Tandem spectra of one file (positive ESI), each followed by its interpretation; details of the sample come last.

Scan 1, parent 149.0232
minor (<15%):
140.0821,133.1018,122.0712,121.1011,121.0655,121.0391,111.0440,109.0630,108.0688,108.0553,107.0855,93.0701,93.0333 [C6H5O+ (loss of C2O2)],81.0700,81.0447,79.0541,65.0388 [C5H5+ (loss of C3O3)]
major (>15%):
149.0234 [C8H5O3+ (precursor)],121.0285 [C7H5O2+ (loss of CO)]
-> Composition C8H5O3+; not identified further. Retention time: 14.0 min.

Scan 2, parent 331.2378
minor (<15%):
296.1998,285.1856 [C19H25O2+ (loss of CH6N2)],253.1958 [C19H25+ (loss of CH6N2O2)],205.1584 [C14H21O+],61.0399
major (>15%):
331.2377 [C20H31N2O2+ (precursor)],271.2057 [C19H27O+ (loss of CH4N2O)],81.0699 [C6H9+]
-> Likely formula C20H30N2O2 ([M+H]+, ion C20H31N2O2+). Retention time: 13.7 min.
Possible structures for C20H30N2O2 [M+H]+ (probability): 3alpha-ureido-androst-4-en-17-one, CC12CCC3C(CCC4=CC(NC(N)=O)CCC43C)C1CCC2=O, p=26% | CC12CCCC1C1C(NC(N)=O)CC3=CC(=O)CCC3(C)C1CC2, p=7% | CC12CCC(=O)C=C1CCC1C2CCC2(C)C(NC(N)=O)CCC12, p=4% | something else, p=63%

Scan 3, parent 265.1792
minor (<15%):
247.1693 [C16H23O2+ (loss of H2O)],219.1757,209.1176 [C12H17O3+ (loss of C4H8)],167.1072 [C10H15O2+ (loss of C6H10O)],149.1334 [C11H17+],147.1170 [C11H15+],141.8156,133.1012 [C10H13+],130.0500,95.0857 [C7H11+],92.0791,83.0855 [C6H11+],69.0700 [C5H9+],59.0688,58.0655,57.0703 [C4H9+]
major (>15%):
265.1788 [C16H25O3+ (precursor)]
-> Composition C16H25O3+; not identified further. Retention time: 14.0 min.

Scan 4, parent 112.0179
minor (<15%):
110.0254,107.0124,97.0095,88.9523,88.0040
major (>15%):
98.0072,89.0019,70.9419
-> Not annotated. Retention time: 13.8 min.

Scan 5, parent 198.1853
minor (<15%):
133.9751,92.0813,91.0537 [C7H7+],83.0855 [C6H11+],55.0545
major (>15%):
198.1852 [C12H24NO+ (precursor)],116.1069 [C6H14NO+ (loss of C6H10)],115.9641
-> Likely formula C12H23NO ([M+H]+, ion C12H24NO+). Retention time: 14.0 min.
Possible structures for C12H23NO [M+H]+ (probability): N-cyclohexylhexanamide, CCCCCC(=O)NC1CCCCC1, p=25% | something else, p=75%

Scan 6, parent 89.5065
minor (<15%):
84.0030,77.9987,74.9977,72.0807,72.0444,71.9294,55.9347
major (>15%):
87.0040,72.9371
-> No confident match or formula. Retention time: 13.8 min.

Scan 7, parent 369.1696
minor (<15%):
215.1790,184.0732 [C9H12O4+•],161.1324 [C12H17+],157.1010,147.1169 [C11H15+],135.1170 [C10H15+],119.0491 [C8H7O+],109.1012 [C8H13+],95.0856 [C7H11+],81.0699,69.0337 [C4H5O+]
major (>15%):
105.0699 [C8H9+]
-> Composition C22H25O5+; not identified further. Retention time: 13.8 min.

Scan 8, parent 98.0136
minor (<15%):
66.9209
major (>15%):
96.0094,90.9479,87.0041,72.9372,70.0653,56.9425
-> Unassigned. Retention time: 13.7 min.

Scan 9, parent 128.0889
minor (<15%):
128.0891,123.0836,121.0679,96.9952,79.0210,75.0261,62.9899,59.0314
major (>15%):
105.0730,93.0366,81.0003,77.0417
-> Unassigned. Retention time: 14.0 min.

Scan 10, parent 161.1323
minor (<15%):
150.8891,137.9678,133.0648,96.9412,91.0543 [C7H7+ (loss of C5H10)],81.0698 [C6H9+ (loss of C6H8)],79.0710,78.9305
major (>15%):
161.1324 [C12H17+ (precursor)],133.1008 [C10H13+ (loss of C2H4)],119.9568,119.0854 [C9H11+ (loss of C3H6)],105.0699 [C8H9+ (loss of C4H8)]
-> Composition C12H17+; not identified further. Retention time: 13.8 min.
Possible structures for C12H18O [M+H-H2O]+ (probability): CC1(C)C2CC=C(C3(O)CC3)C1C2, p=6% | 2-ethenyl-6-ethylidenebicyclo[2.2.2]octan-2-ol, C=CC1(O)CC2CCC1C(=CC)C2, p=6% | something else, p=88%

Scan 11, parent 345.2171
minor (<15%):
328.1902 [C20H26NO3+ (loss of NH3)],327.1996,310.1785,299.2077,219.0768 [C11H11N2O3+],207.0761 [C10H11N2O3+],206.0682 [C10H10N2O3+•],205.0605 [C10H9N2O3+],147.0555 [C8H7N2O+],146.0597 [C9H8NO+]
major (>15%):
345.2166 [C20H29N2O3+ (precursor)],285.1959 [C18H25N2O+ (loss of C2H4O2)],284.2008 [C19H26NO+ (loss of CH3NO2)]
-> Likely formula C20H28N2O3 ([M+H]+, ion C20H29N2O3+). Retention time: 13.8 min.

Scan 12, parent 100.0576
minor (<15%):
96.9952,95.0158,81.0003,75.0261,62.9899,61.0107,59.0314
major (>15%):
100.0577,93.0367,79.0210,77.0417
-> No annotation. Retention time: 14.0 min.

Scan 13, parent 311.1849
minor (<15%):
255.1226 [C13H19O5+ (loss of C4H8)],185.1174 [C10H17O3+],167.1066 [C10H15O2+],57.0704
major (>15%):
311.1839 [C17H27O5+ (precursor)],293.1745 [C17H25O4+ (loss of H2O)],265.1797 [C16H25O3+ (loss of CH2O2)],237.1121 [C13H17O4+ (loss of C4H10O)],209.1170 [C12H17O3+]
-> Composition C17H27O5+; not identified further. Retention time: 14.0 min.

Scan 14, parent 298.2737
major (>15%):
298.2760 [C18H36NO2+ (precursor)],281.2480 [C18H33O2+ (loss of NH3)],263.2366 [C18H31O+ (loss of H2O + NH3)],253.2513,245.2263 [C18H29+ (loss of 2 H2O + NH3)],193.1588,179.1440,175.1470,161.1326 [C12H17+],155.1432 [C10H19O+],147.1171 [C11H15+],141.1276 [C9H17O+],137.1323 [C10H17+],133.1009 [C10H13+],125.1322 [C9H17+],123.1172 [C9H15+],111.1170 [C8H15+],109.1012 [C8H13+],97.1013 [C7H13+],95.0855 [C7H11+],92.0802,85.1013 [C6H13+],83.0855 [C6H11+],81.0700 [C6H9+],71.0856 [C5H11+],69.0699 [C5H9+],67.0544 [C5H7+],57.0701 [C4H9+]
-> Composition C18H36NO2+; not identified further. Retention time: 14.1 min.

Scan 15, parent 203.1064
minor (<15%):
185.1323,185.0965 [C13H13O+ (loss of H2O)],183.0689,175.1486,175.1117 [C12H15O+ (loss of CO)],175.0759 [C11H11O2+ (loss of C2H4)],174.0674 [C11H10O2+•],161.1324,152.9946,135.1163,133.1011 [C10H13+ (loss of C3H2O2)],129.9790,121.1010 [C9H13+ (loss of C4H2O2)],119.0855 [C9H11+ (loss of C4H4O2)],109.1012,107.0853 [C8H11+ (loss of C5H4O2)],105.0697 [C8H9+ (loss of C5H6O2)],95.0855 [C7H11+],95.0485 [C6H7O+],93.0699 [C7H9+],92.0787,83.0858 [C6H11+],81.0698 [C6H9+],69.0699 [C5H9+]
major (>15%):
203.1066 [C13H15O2+ (precursor)],161.0958 [C11H13O+ (loss of C2H2O)],147.1168 [C11H15+ (loss of C2O2)],111.9684
-> Composition C13H15O2+; not identified further. Retention time: 13.9 min.

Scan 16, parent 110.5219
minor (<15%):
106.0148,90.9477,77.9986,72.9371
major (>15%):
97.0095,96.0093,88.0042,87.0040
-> Not annotated. Retention time: 13.8 min.

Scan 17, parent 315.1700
minor (<15%):
297.2184,297.1570,269.1647 [C17H21N2O+ (loss of CH2O2)],166.1098,122.0964 [C8H12N+]
major (>15%):
315.1696 [C18H23N2O3+ (precursor)],271.1801 [C17H23N2O+ (loss of CO2)],167.1178 [C9H15N2O+]
-> Likely formula C18H22N2O3 ([M+H]+, ion C18H23N2O3+). Retention time: 13.8 min.

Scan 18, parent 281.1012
minor (<15%):
263.1647,263.0911,237.1958,235.1802,207.1013,167.1181,137.0599 [C8H9O2+],136.1120,127.0394 [C6H7O3+],99.0440 [C5H7O2+],97.0283 [C5H5O2+]
major (>15%):
119.0492 [C8H7O+]
-> Composition C14H17O6+; not identified further. Retention time: 13.8 min.

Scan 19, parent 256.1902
minor (<15%):
210.1849 [C13H24NO+ (loss of CH2O2)],196.1417,125.0961 [C8H13O+],92.0813,92.0763,83.0856 [C6H11+],55.0545 [C4H7+]
major (>15%):
256.1905 [C14H26NO3+ (precursor)],132.1019 [C6H14NO2+],97.1013 [C7H13+],86.0964 [C5H12N+]
-> Likely formula C14H25NO3 ([M+H]+, ion C14H26NO3+). Retention time: 13.8 min.

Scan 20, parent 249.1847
minor (<15%):
231.1375,213.1629 [C16H21+ (loss of 2 H2O)],207.1374 [C13H19O2+ (loss of C3H6)],203.1795 [C15H23+ (loss of CH2O2)],193.1222 [C12H17O2+ (loss of C4H8)],193.0499,189.1277 [C13H17O+ (loss of C3H8O)],189.0910,175.1482 [C13H19+ (loss of C3H6O2)],165.0911 [C10H13O2+ (loss of C6H12)],165.0548,161.0961 [C11H13O+ (loss of C5H12O)],153.0545,147.1167 [C11H15+],135.1168 [C10H15+],133.1007 [C10H13+],121.1010 [C9H13+],119.0855 [C9H11+],109.1011 [C8H13+],107.0854 [C8H11+],95.0856 [C7H11+],93.0699 [C7H9+],81.0698 [C6H9+],67.0543 [C5H7+]
major (>15%):
249.1848 [C16H25O2+ (precursor)],231.1739 [C16H23O+ (loss of H2O)],207.1017,189.1637 [C14H21+ (loss of C2H4O2)]
-> Composition C16H25O2+; not identified further. Retention time: 13.7 min.

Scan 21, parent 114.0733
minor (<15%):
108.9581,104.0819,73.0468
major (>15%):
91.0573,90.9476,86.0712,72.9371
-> No confident match or formula. Retention time: 13.7 min.

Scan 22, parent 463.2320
minor (<15%):
445.2209 [C25H33O7+ (loss of H2O)],367.1394 [C18H23O8+ (loss of C7H12)],287.2332,285.1844 [C19H25O2+],231.1369 [C15H19O2+],217.1227 [C14H17O2+],203.1071,184.0740,165.0903 [C10H13O2+],163.0752 [C10H11O2+],149.0598 [C9H9O2+],131.0339 [C5H7O4+],123.1167,113.0232 [C5H5O3+],109.1015,103.0386 [C4H7O3+],85.0286 [C4H5O2+]
major (>15%):
287.2003 [C19H27O2+],245.1538 [C16H21O2+],205.1223 [C13H17O2+],191.1066 [C12H15O2+],159.0291 [C6H7O5+],141.0182 [C6H5O4+]
-> Composition C25H35O8+; not identified further. Retention time: 13.8 min.

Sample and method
Source: Homo sapiens
Preparation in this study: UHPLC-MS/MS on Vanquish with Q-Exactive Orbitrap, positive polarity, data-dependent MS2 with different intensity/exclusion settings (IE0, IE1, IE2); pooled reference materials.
Treatment: nonsmokers
Material: urine
Method: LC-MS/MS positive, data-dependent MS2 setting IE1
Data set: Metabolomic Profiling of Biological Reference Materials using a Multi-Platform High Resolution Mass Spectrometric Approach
